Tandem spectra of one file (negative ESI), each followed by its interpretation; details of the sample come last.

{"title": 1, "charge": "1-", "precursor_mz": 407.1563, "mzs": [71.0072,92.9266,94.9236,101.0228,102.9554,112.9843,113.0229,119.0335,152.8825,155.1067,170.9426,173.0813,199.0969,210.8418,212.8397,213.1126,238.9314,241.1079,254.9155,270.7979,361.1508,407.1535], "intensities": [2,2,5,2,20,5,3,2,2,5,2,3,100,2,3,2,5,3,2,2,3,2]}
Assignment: C17H27O11-; most likely C16H26O9 as [M+HCOO]-. No structure assigned. Observed at 0.9 min. CE 21.5.
Annotated peaks: 199.0969 C10H15O4-; 407.1535 C17H27O11- precursor

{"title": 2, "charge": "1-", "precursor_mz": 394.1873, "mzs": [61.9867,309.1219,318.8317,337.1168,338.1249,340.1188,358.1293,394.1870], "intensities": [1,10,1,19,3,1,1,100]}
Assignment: Ion C20H28NO7-; neutral C20H29NO7, RDBE 7; structure open. Observed at 1.0 min. CE 21.5.
Annotated peaks: 309.1219 C15H19NO6-•; 337.1168 C16H19NO7-•; 338.1249 C16H20NO7- (loss of C4H8); 394.1870 C20H28NO7- precursor

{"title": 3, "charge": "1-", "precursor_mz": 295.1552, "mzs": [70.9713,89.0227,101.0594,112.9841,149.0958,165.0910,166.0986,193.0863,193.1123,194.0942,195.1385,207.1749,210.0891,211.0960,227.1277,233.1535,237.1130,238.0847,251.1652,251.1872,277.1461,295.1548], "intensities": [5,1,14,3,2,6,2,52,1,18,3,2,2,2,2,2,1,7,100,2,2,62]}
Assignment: C16H23O5-; most likely C16H24O5 as [M-H]-. No structure assigned. Observed at 1.1 min. CE 21.5.
Structure candidates for C16H24O5 [M-H]-, most likely first: CC(C)C1OC(=O)C2C1C1CCC2(OC(=O)C(C)(C)C)O1, p=0.07; CC(C)CCC(=O)C1(O)CC(=O)C(C(=O)CC(C)C)=C1O, p=0.05; CC1=C(O)C(O)(CC(C)C)C(=O)C(C(=O)CC(C)C)=C1O (in silico), p=0.04; CC(C)CCC1=C(O)C(O)C(=O)C(C(=O)CC(C)C)=C1O, p=0.03; not listed, p=0.81
Annotated peaks: 193.0863 C11H13O3-; 194.0942 C11H14O3-•; 251.1652 C15H23O3- (loss of CO2); 295.1548 C16H23O5- precursor

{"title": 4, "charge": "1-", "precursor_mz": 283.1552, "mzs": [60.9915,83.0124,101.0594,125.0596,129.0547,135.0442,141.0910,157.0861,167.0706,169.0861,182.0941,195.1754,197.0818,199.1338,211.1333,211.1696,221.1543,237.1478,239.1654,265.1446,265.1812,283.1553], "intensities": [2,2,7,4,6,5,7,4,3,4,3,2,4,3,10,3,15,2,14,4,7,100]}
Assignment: The ion is C15H23O5-. Observed at 1.1 min. CE 21.5.
Annotated peaks: 135.0442 C8H7O2-; 157.0861 C8H13O3-; 167.0706 C9H11O3-; 169.0861 C9H13O3-; 182.0941 C10H14O3-•; 195.1754 C13H23O- (loss of C2O4); 197.0818 C10H13O4- (loss of C5H10O); 199.1338 C11H19O3- (loss of C4H4O2); 211.1333 C12H19O3- (loss of C3H4O2); 211.1696 C13H23O2- (loss of C2O3); 221.1543 C14H21O2- (loss of CH2O3); 239.1654 C14H23O3- (loss of CO2); 265.1446 C15H21O4- (loss of H2O); 283.1553 C15H23O5- precursor

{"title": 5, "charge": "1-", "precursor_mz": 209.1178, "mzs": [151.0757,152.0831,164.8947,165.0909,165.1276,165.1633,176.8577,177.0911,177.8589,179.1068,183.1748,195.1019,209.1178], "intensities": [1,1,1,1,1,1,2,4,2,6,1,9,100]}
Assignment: The ion is C12H17O3-. May be an in-source fragment. Observed at 1.2 min. CE 21.5.
Annotated peaks: 151.0757 C9H11O2- (loss of C3H6O); 165.1276 C11H17O- (loss of CO2); 177.0911 C11H13O2- (loss of CH4O); 179.1068 C11H15O2- (loss of CH2O); 195.1019 C11H15O3- (loss of CH2); 209.1178 C12H17O3- precursor

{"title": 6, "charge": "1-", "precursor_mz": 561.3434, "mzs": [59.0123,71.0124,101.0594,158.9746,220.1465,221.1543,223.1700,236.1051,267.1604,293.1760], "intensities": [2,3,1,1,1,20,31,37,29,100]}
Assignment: Best ion formula, uncertain: C32H49O8-. Observed at 1.2 min. CE 21.5.
Annotated peaks: 221.1543 C14H21O2-; 223.1700 C14H23O2-; 236.1051 C13H16O4-•; 267.1604 C15H23O4-; 293.1760 C17H25O4-

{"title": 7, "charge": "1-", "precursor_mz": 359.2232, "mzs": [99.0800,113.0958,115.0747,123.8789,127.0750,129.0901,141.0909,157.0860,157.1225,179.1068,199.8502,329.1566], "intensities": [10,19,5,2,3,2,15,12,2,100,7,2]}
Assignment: The ion is C22H31O4-. Observed at 1.3 min. CE 21.5.
Annotated peaks: 157.0860 C8H13O3-; 179.1068 C11H15O2-

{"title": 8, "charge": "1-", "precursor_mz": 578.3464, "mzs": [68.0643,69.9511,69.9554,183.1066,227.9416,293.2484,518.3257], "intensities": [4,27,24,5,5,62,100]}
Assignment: lysophosphatidylcholine; LPC 19:2; C27H52NO7P; [M+HCOO]-. Observed at 2.7 min. CE 21.5.
Annotated peaks: 293.2484 C19H33O2-; 518.3257 C26H49NO7P- (loss of C2H4O2)

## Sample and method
Organism: Solanum lycopersicum
Mass spectrometer: Thermo Q Exactive Plus Orbitrap
Preparation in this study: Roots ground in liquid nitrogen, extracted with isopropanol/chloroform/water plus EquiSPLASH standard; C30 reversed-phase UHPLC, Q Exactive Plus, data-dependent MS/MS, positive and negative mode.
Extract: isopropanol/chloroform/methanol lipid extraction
Material: roots
Treatment: control (no waterlogging)
Strain: Moneymaker
Method: C30 reversed phase, negative mode
Dataset: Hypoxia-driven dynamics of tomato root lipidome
